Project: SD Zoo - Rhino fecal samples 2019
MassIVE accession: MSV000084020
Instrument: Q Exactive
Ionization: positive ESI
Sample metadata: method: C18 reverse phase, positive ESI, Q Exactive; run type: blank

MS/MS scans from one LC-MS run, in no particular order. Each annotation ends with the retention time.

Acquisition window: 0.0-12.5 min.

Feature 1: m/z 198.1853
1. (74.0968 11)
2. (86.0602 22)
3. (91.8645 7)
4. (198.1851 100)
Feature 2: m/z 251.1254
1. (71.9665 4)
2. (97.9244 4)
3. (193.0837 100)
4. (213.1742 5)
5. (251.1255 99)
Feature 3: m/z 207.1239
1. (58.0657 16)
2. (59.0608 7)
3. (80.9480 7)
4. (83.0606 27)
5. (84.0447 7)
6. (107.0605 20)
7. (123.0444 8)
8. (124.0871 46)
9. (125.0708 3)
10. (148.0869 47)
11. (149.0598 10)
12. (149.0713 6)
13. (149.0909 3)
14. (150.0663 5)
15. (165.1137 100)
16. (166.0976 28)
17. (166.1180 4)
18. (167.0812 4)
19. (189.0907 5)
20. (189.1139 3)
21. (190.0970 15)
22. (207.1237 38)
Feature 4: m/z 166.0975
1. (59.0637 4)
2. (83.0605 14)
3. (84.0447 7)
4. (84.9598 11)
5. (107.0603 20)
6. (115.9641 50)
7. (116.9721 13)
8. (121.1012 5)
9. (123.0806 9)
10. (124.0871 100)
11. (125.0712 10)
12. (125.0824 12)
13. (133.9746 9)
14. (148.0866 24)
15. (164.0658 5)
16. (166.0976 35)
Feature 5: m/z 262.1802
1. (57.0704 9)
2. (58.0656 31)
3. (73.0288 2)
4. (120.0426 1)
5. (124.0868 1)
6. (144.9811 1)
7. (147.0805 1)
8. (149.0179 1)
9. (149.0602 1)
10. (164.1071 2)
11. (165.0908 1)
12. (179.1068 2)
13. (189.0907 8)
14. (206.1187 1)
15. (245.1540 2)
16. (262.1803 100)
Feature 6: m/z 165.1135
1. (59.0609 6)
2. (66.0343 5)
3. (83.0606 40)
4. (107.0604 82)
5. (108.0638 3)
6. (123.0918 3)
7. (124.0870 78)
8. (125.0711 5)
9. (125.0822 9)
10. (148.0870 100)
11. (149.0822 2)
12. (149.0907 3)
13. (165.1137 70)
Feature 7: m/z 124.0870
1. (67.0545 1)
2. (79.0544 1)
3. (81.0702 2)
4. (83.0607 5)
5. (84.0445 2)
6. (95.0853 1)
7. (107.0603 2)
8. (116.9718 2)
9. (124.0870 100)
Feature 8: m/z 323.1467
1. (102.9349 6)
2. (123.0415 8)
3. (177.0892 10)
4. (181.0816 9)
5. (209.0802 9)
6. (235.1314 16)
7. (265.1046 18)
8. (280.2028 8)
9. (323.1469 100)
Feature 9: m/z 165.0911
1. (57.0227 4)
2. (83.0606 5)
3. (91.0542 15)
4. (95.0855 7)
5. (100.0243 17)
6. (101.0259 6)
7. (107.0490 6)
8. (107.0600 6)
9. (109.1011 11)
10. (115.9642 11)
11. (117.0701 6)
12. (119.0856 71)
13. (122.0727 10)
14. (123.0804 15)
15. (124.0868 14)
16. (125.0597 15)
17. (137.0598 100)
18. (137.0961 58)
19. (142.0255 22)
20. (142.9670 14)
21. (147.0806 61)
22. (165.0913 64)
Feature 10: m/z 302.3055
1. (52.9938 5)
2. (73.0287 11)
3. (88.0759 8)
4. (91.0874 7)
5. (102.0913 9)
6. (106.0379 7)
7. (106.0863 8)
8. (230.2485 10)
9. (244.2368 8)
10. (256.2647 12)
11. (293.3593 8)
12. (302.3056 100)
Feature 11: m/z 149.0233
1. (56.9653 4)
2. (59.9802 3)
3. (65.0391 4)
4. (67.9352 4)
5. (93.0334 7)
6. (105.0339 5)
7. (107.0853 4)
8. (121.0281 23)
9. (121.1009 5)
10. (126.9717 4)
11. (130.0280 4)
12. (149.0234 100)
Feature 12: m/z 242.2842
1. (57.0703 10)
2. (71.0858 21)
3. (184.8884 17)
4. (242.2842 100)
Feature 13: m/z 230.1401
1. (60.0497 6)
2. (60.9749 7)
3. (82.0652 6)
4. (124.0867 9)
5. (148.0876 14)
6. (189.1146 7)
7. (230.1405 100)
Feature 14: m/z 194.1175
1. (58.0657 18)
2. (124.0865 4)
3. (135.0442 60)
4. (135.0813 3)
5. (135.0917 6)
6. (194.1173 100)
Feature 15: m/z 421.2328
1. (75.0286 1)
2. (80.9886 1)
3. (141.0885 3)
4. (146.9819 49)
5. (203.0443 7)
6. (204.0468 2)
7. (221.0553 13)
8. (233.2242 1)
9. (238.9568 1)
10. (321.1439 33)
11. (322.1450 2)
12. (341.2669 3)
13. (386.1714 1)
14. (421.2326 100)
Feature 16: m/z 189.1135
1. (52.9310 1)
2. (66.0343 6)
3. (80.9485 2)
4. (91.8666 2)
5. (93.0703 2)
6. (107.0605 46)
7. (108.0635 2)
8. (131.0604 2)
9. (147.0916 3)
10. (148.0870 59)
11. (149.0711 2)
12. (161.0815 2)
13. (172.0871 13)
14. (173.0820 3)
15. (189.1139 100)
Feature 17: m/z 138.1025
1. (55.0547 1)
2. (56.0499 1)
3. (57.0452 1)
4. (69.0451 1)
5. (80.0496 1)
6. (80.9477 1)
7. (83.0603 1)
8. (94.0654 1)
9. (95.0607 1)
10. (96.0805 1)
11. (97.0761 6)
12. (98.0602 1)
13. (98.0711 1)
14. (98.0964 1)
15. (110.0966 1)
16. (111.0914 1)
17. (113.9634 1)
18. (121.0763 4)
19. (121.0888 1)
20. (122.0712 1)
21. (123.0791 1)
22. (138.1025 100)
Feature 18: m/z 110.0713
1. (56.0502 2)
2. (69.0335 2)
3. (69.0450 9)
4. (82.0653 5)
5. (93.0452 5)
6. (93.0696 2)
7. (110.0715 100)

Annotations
1 (198.1853): Likely formula C12H23NO ([M+H]+, ion C12H24NO+). (p = 0.91). RT 5.0 min.
Possible structures for C12H23NO [M+H]+ (probability): 0.10 N-Octyl-2-pyrrolidone, CCCCCCCCN1CCCC1=O; 0.03 N,N-dibutylbut-3-enamide, C=CCC(=O)N(CCCC)CCCC; 0.87 other
Fragment ions: 74.0968 C4H12N+; 86.0602 C4H8NO+; 198.1851 C12H24NO+ precursor
2 (251.1254): The ion is C12H20NaO4+. RT 8.4 min.
Fragment ions: 193.0837 C9H14NaO3+ loss of C3H6O; 251.1255 C12H20NaO4+ precursor
3 (207.1239): The ion is C10H15N4O+. (p = 1.00). RT 11.8 min.
Fragment ions: 58.0657 C3H8N+; 59.0608 C2H7N2+; 83.0606 C4H7N2+; 84.0447 C4H6NO+; 107.0605 C6H7N2+; 124.0871 C6H10N3+ loss of C4H5NO; 148.0869 C8H10N3+ loss of C2H5NO; 149.0713 C8H9N2O+ loss of C2H6N2; 150.0663 C7H8N3O+ loss of C3H7N; 165.1137 C8H13N4+ loss of C2H2O; 166.0976 C8H12N3O+ loss of C2H3N; 190.0970 C10H12N3O+ loss of NH3; 207.1237 C10H15N4O+ precursor
4 (166.0975): Likely formula C8H11N3O ([M+H]+, ion C8H12N3O+). (p = 0.94). RT 8.8 min.
Fragment ions: 83.0605 C4H7N2+ loss of C4H5NO; 84.0447 C4H6NO+ loss of C4H6N2; 107.0603 C6H7N2+ loss of C2H5NO; 124.0871 C6H10N3+ loss of C2H2O; 125.0712 C6H9N2O+ loss of C2H3N; 148.0866 C8H10N3+ loss of H2O; 166.0976 C8H12N3O+ precursor
5 (262.1802): The ion is C16H24NO2+. (p = 1.00). RT 11.8 min.
Fragment ions: 57.0704 C4H9+; 58.0656 C3H8N+; 73.0288 C3H5O2+; 149.0602 C9H9O2+; 164.1071 C10H14NO+ loss of C6H10O; 179.1068 C11H15O2+ loss of C5H9N; 189.0907 C12H13O2+ loss of C4H11N; 245.1540 C16H21O2+ loss of NH3; 262.1803 C16H24NO2+ precursor
6 (165.1135): The ion is C8H13N4+. RT 11.8 min.
Fragment ions: 59.0609 C2H7N2+; 66.0343 C4H4N+ loss of C4H9N3; 83.0606 C4H7N2+ loss of C4H6N2; 107.0604 C6H7N2+ loss of C2H6N2; 124.0870 C6H10N3+ loss of C2H3N; 125.0822 C5H9N4+ loss of C3H4; 148.0870 C8H10N3+ loss of NH3; 165.1137 C8H13N4+ precursor
7 (124.0870): The ion is C6H10N3+. Likely class: Diazines. (p = 1.00). RT 8.6 min.
Fragment ions: 67.0545 C5H7+ loss of CH3N3; 83.0607 C4H7N2+ loss of C2H3N; 107.0603 C6H7N2+ loss of NH3; 124.0870 C6H10N3+ precursor
8 (323.1467): Likely formula C15H24O6 ([M+Na]+, ion C15H24NaO6+). (p = 0.94). RT 9.2 min.
Fragment ions: 123.0415 C5H8NaO2+; 177.0892 C9H14NaO2+; 209.0802 C11H13O4+; 235.1314 C12H20NaO3+ loss of C3H4O3; 265.1046 C12H18NaO5+ loss of C3H6O; 323.1469 C15H24NaO6+ precursor
9 (165.0911): The ion is C10H13O2+. (p = 1.00). RT 5.8 min.
Fragment ions: 91.0542 C7H7+ loss of C3H6O2; 95.0855 C7H11+ loss of C3H2O2; 107.0490 C7H7O+ loss of C3H6O; 109.1011 C8H13+ loss of C2O2; 117.0701 C9H9+ loss of CH4O2; 119.0856 C9H11+ loss of CH2O2; 123.0804 C8H11O+ loss of C2H2O; 125.0597 C7H9O2+ loss of C3H4; 137.0598 C8H9O2+ loss of C2H4; 137.0961 C9H13O+ loss of CO; 147.0806 C10H11O+ loss of H2O; 165.0913 C10H13O2+ precursor
10 (302.3055): The ion is C18H40NO2+. RT 11.9 min.
Possible structures (probability): 0.30 stearic acid, CCCCCCCCCCCCCCCCCC(=O)O as [M+NH4]+; 0.14 2,2'-(Tetradecylimino)diethanol, CCCCCCCCCCCCCCN(CCO)CCO as [M+H]+; 0.56 other
Fragment ions: 73.0287 C3H5O2+; 88.0759 C4H10NO+; 102.0913 C5H12NO+; 106.0863 C4H12NO2+; 230.2485 C14H32NO+ loss of C4H8O; 256.2647 C16H34NO+ loss of C2H6O; 302.3056 C18H40NO2+ precursor
11 (149.0233): The ion is C8H5O3+. (p = 0.99). RT 7.2 min.
Fragment ions: 65.0391 C5H5+ loss of C3O3; 93.0334 C6H5O+ loss of C2O2; 105.0339 C7H5O+ loss of CO2; 121.0281 C7H5O2+ loss of CO; 149.0234 C8H5O3+ precursor
12 (242.2842): The ion is C16H36N+. Likely class: Organonitrogen compounds. RT 11.8 min.
Fragment ions: 57.0703 C4H9+; 71.0858 C5H11+; 242.2842 C16H36N+ precursor
13 (230.1401): The ion is C12H16N5+. Likely class: Diazines. RT 7.7 min.
Fragment ions: 82.0652 C5H8N+; 124.0867 C6H10N3+; 148.0876 C8H10N3+ loss of C4H6N2; 230.1405 C12H16N5+ precursor
14 (194.1175): Likely formula C11H15NO2 ([M+H]+, ion C11H16NO2+). RT 11.8 min.
Possible structures for C11H15NO2 [M+H]+ (probability): 0.11 1,3-Benzodioxolylbutanamine, CCC(N)Cc1ccc2c(c1)OCO2; 0.05 CNC(C)Cc1cccc(C(=O)O)c1 (in silico); 0.04 3-[[ethyl(methyl)amino]methyl]benzoic acid, CCN(C)Cc1cccc(C(=O)O)c1; 0.80 other
Fragment ions: 58.0657 C3H8N+; 135.0442 C8H7O2+ loss of C3H9N; 135.0813 C9H11O+ loss of C2H5NO; 194.1173 C11H16NO2+ precursor
15 (421.2328): Likely formula C18H39O7P ([M+Na]+, ion C18H39NaO7P+). (p = 1.00). RT 6.3 min.
Possible structures for C18H39O7P [M+Na]+ (probability): 0.17 Tri(butoxyethyl)phosphate, CCCCOCCOP(=O)(OCCOCCCC)OCCOCCCC; 0.83 other
Fragment ions: 141.0885 C6H14NaO2+; 146.9819 C2H5NaO4P+; 203.0443 C6H13NaO4P+; 221.0553 C6H15NaO5P+; 321.1439 C12H27NaO6P+; 341.2669 C18H38NaO4+ loss of HPO3; 421.2326 C18H39NaO7P+ precursor
16 (189.1135): The ion is C10H13N4+. (p = 0.99). RT 11.8 min.
Fragment ions: 66.0343 C4H4N+; 107.0605 C6H7N2+ loss of C4H6N2; 147.0916 C9H11N2+ loss of CH2N2; 148.0870 C8H10N3+ loss of C2H3N; 172.0871 C10H10N3+ loss of NH3; 173.0820 C9H9N4+ loss of CH4; 189.1139 C10H13N4+ precursor
17 (138.1025): The ion is C7H12N3+. (p = 1.00). RT 11.8 min.
Fragment ions: 55.0547 C4H7+ loss of C3H5N3; 56.0499 C3H6N+ loss of C4H6N2; 57.0452 C2H5N2+ loss of C5H7N; 69.0451 C3H5N2+ loss of C4H7N; 80.0496 C5H6N+ loss of C2H6N2; 83.0603 C4H7N2+ loss of C3H5N; 94.0654 C6H8N+ loss of CH4N2; 95.0607 C5H7N2+ loss of C2H5N; 96.0805 C6H10N+ loss of CH2N2; 97.0761 C5H9N2+ loss of C2H3N; 98.0711 C4H8N3+ loss of C3H4; 98.0964 C6H12N+ loss of CN2; 111.0914 C6H11N2+ loss of HCN; 121.0763 C7H9N2+ loss of NH3; 122.0712 C6H8N3+ loss of CH4; 138.1025 C7H12N3+ precursor
18 (110.0713): The ion is C5H8N3+. RT 11.7 min.
Fragment ions: 56.0502 C3H6N+ loss of C2H2N2; 69.0450 C3H5N2+ loss of C2H3N; 93.0452 C5H5N2+ loss of NH3; 110.0715 C5H8N3+ precursor
